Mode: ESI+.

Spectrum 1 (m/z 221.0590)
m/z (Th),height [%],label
108.0659,2,
168.0625,1,
169.0629,3,C10H7N3+•
170.0687,1,
185.0818,14,C10H9N4+ loss of HCl
186.0892,26,C10H10N4+•
187.0910,4,
208.0654,1,
221.0590,100,C10H10ClN4+ precursor
Call: Likely formula C10H9ClN4 ([M+H]+, ion C10H10ClN4+). RT 0.9 min.
Chance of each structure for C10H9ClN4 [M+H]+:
- 4-N-(6-chloropyridazin-3-yl)benzene-1,4-diamine, Nc1ccc(Nc2ccc(Cl)nn2)cc1 25%
- 4-N-(5-chloropyrimidin-2-yl)benzene-1,4-diamine, Nc1ccc(Nc2ncc(Cl)cn2)cc1 4%
- Nc1ccc(Nc2nccc(Cl)n2)cc1 (in silico) 3%
- other 68%

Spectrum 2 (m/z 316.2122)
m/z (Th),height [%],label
81.0695,1,
102.0911,36,C5H12NO+
103.0916,1,
115.0398,2,
123.1168,10,C9H15+
128.1068,2,C7H14NO+
133.0504,1,
149.0630,1,
184.1724,1,
316.2123,100,C16H30NO5+ precursor
Call: Likely formula C16H29NO5 ([M+H]+, ion C16H30NO5+). Likely class: Fatty Acyls. RT 1.9 min.
Chance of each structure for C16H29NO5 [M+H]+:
- COC(=O)CCC(=O)OCCN1C(C)(C)CC(O)CC1(C)C 11%
- CC1(C)CC(OC(=O)CCCC(=O)O)CC(C)(C)N1CCO (in silico) 3%
- COC(=O)CCC(=O)OC1CC(C)(C)N(CCO)C(C)(C)C1 (in silico) 3%
- other 83%

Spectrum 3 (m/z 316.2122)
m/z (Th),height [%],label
81.0701,2,C6H9+
84.0807,1,
101.0232,1,
102.0911,37,C5H12NO+
103.0920,1,
106.0760,1,
115.0377,3,
123.1164,11,C9H15+
124.1198,1,
128.1061,3,C7H14NO+
133.0468,1,
149.0607,3,
184.1703,1,
193.1359,1,
255.1552,1,
316.2126,100,C16H30NO5+ precursor
Call: Likely formula C16H29NO5 ([M+H]+, ion C16H30NO5+). Likely class: Fatty Acyls. RT 2.0 min.
Chance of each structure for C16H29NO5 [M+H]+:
- COC(=O)CCC(=O)OCCN1C(C)(C)CC(O)CC1(C)C 11%
- CC1(C)CC(OC(=O)CCCC(=O)O)CC(C)(C)N1CCO (in silico) 3%
- COC(=O)CCC(=O)OC1CC(C)(C)N(CCO)C(C)(C)C1 (in silico) 3%
- other 83%

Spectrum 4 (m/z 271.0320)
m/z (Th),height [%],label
92.0500,21,C6H6N+ from *c1ccc(N)cc1
108.0441,30,C6H6NO+
116.0262,9,
135.1013,4,
156.0113,100,C6H6NO2S+ from *S(=O)(=O)c1ccc(N)cc1
156.9902,4,
157.0167,9,
158.0632,5,
177.9743,5,C3H4N3O2S2+ loss of C6H7N
179.0564,3,
180.9811,4,
186.9659,4,
189.0054,3,
191.0208,5,
210.9567,5,
217.0756,4,
261.0557,4,
271.0306,54,C9H11N4O2S2+ precursor
Call: sulfamethizole, Cc1nnc(NS(=O)(=O)c2ccc(N)cc2)s1; C9H10N4O2S2, [M+H]+. No standard was run. Likely class: Benzene and substituted derivatives. RT 2.1 min.
Chance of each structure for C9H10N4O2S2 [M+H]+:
- sulfamethizole, Cc1nnc(NS(=O)(=O)c2ccc(N)cc2)s1 91%
- other 9%

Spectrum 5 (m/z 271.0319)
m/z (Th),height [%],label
92.0500,4,C6H6N+ from *c1ccc(N)cc1
108.0445,18,C6H6NO+
116.0279,3,C3H6N3S+
156.0115,100,C6H6NO2S+ from *S(=O)(=O)c1ccc(N)cc1
157.0132,11,
158.0062,3,
271.0320,49,C9H11N4O2S2+ precursor
Call: sulfamethizole, C9H10N4O2S2, [M+H]+, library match (level 2). SMILES Cc1nnc(NS(=O)(=O)c2ccc(N)cc2)s1. (Benzenoids > Benzene and substituted derivatives). RT 2.2 min.

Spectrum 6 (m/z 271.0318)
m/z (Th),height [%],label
92.0494,4,C6H6N+ from *c1ccc(N)cc1
108.0444,16,C6H6NO+
116.0278,4,C3H6N3S+
156.0112,100,C6H6NO2S+ from *S(=O)(=O)c1ccc(N)cc1
157.0137,9,
158.0078,2,
271.0319,53,C9H11N4O2S2+ precursor
Call: Level 2: sulfamethizole | C9H10N4O2S2 | [M+H]+ | c1cc(N)ccc1S(=O)(=O)Nc1nnc(C)s1. Class: Benzenoids > Benzene and substituted derivatives. RT 2.2 min.

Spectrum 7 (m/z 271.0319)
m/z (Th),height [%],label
92.0496,5,C6H6N+ from *c1ccc(N)cc1
108.0441,16,C6H6NO+
116.0276,4,C3H6N3S+
156.0113,100,C6H6NO2S+ from *S(=O)(=O)c1ccc(N)cc1
157.0137,9,
158.0080,3,
271.0316,51,C9H11N4O2S2+ precursor
Call: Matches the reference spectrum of sulfamethizole. Formula C9H10N4O2S2, ion [M+H]+, structure Cc1nnc(NS(=O)(=O)c2ccc(N)cc2)s1. (Benzene and substituted derivatives). RT 2.2 min.

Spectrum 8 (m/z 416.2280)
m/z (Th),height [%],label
79.0580,1,
81.0698,1,C6H9+
84.0807,1,C5H10N+
85.0652,1,
89.0594,1,
102.0918,1,
115.0404,1,
123.1173,5,C9H15+
125.1229,1,
145.0259,1,
145.0512,2,
146.0524,1,
157.0472,1,
159.0657,4,C7H11O4+
162.0778,2,
176.0975,1,
184.1333,1,
202.1077,22,C9H16NO4+
203.1127,1,
216.1235,23,C10H18NO4+
217.1245,3,
228.1336,1,
242.1407,2,
314.1908,1,
336.0697,1,
416.2282,100,C20H34NO8+ precursor
Call: Likely formula C20H33NO8 ([M+H]+, ion C20H34NO8+). RT 2.4 min.
Chance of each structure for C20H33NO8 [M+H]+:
- COC(=O)CCC(=O)OCCN1C(C)(C)CC(OC(=O)CCC(=O)O)CC1(C)C (in silico) 17%
- other 83%

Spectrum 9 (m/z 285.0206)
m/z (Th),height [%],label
92.0490,4,
108.0444,17,C6H6NO+
130.0173,5,C4H5ClN3+ from *Nc1ccc(Cl)nn1
156.0116,100,C6H6NO2S+ from *S(=O)(=O)c1ccc(N)cc1
157.0145,9,
158.0072,3,
285.0213,49,C10H10ClN4O2S+ precursor
Call: Sulfachloropyridazine, Nc1ccc(S(=O)(=O)Nc2ccc(Cl)nn2)cc1; C10H9ClN4O2S, [M+H]+. No standard was run. Likely class: Benzene and substituted derivatives. RT 2.5 min.
Chance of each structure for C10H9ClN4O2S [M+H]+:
- Sulfachloropyridazine, Nc1ccc(S(=O)(=O)Nc2ccc(Cl)nn2)cc1 91%
- Sulfaclozine, Nc1ccc(S(=O)(=O)Nc2cncc(Cl)n2)cc1 4%
- other 5%

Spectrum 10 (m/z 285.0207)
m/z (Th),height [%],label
92.0493,4,C6H6N+ from *c1ccc(N)cc1
108.0443,16,C6H6NO+
130.0164,4,
156.0113,100,C6H6NO2S+ from *S(=O)(=O)c1ccc(N)cc1
157.0141,7,
158.0072,2,
285.0208,49,C10H10ClN4O2S+ precursor
Call: Sulfachloropyridazine, Nc1ccc(S(=O)(=O)Nc2ccc(Cl)nn2)cc1; C10H9ClN4O2S, [M+H]+. No standard was run. Likely class: Benzene and substituted derivatives. RT 2.5 min.
Chance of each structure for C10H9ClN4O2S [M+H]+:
- Sulfachloropyridazine, Nc1ccc(S(=O)(=O)Nc2ccc(Cl)nn2)cc1 91%
- Sulfaclozine, Nc1ccc(S(=O)(=O)Nc2cncc(Cl)n2)cc1 4%
- other 5%

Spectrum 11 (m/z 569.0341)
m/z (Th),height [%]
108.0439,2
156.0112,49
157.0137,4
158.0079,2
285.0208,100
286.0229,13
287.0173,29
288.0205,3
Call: Ion formula C20H19Cl2N8O4S2+; adduct and structure open. Likely class: Benzene and substituted derivatives. RT 2.5 min.

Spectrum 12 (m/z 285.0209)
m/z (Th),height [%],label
92.0494,5,C6H6N+ from *c1ccc(N)cc1
108.0441,17,C6H6NO+
130.0165,4,
156.0112,100,C6H6NO2S+ from *S(=O)(=O)c1ccc(N)cc1
157.0137,7,
158.0078,2,
285.0206,54,C10H10ClN4O2S+ precursor
Call: Sulfachloropyridazine, Nc1ccc(S(=O)(=O)Nc2ccc(Cl)nn2)cc1; C10H9ClN4O2S, [M+H]+. No standard was run. Likely class: Benzene and substituted derivatives. RT 2.5 min.
Chance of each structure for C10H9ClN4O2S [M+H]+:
- Sulfachloropyridazine, Nc1ccc(S(=O)(=O)Nc2ccc(Cl)nn2)cc1 91%
- Sulfaclozine, Nc1ccc(S(=O)(=O)Nc2cncc(Cl)n2)cc1 4%
- other 5%

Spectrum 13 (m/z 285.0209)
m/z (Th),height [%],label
92.0495,4,C6H6N+ from *c1ccc(N)cc1
108.0444,16,C6H6NO+
130.0168,3,
156.0113,100,C6H6NO2S+ from *S(=O)(=O)c1ccc(N)cc1
157.0137,7,
158.0084,2,
285.0207,52,C10H10ClN4O2S+ precursor
Call: Sulfachloropyridazine, Nc1ccc(S(=O)(=O)Nc2ccc(Cl)nn2)cc1; C10H9ClN4O2S, [M+H]+. No standard was run. Likely class: Benzene and substituted derivatives. RT 2.5 min.
Chance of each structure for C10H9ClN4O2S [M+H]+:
- Sulfachloropyridazine, Nc1ccc(S(=O)(=O)Nc2ccc(Cl)nn2)cc1 91%
- Sulfaclozine, Nc1ccc(S(=O)(=O)Nc2cncc(Cl)n2)cc1 4%
- other 5%

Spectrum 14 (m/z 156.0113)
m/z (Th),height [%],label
78.0341,6,C5H4N+ loss of CH2O2S
79.0150,3,
80.0493,3,
82.0287,6,C4H4NO+ loss of C2H2OS
92.0498,40,C6H6N+ loss of O2S
96.0470,8,
108.0440,100,C6H6NO+ loss of OS
110.0440,5,
132.9816,3,
133.0761,3,
139.0749,2,
156.0112,94,C6H6NO2S+ precursor
Call: Tentative composition C6H6NO2S+. RT 2.5 min.

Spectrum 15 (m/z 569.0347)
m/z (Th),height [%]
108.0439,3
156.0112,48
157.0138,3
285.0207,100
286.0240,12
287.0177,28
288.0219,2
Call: Ion formula C20H19Cl2N8O4S2+; adduct and structure open. Likely class: Benzene and substituted derivatives. RT 2.5 min.

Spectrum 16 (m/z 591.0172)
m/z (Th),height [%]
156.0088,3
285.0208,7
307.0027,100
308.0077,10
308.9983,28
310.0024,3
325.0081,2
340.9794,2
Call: Ion formula C20H18Cl2N8NaO4S2+; adduct and structure open. Likely class: Benzene and substituted derivatives. RT 2.5 min.

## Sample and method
Sample metadata: blank or medium control
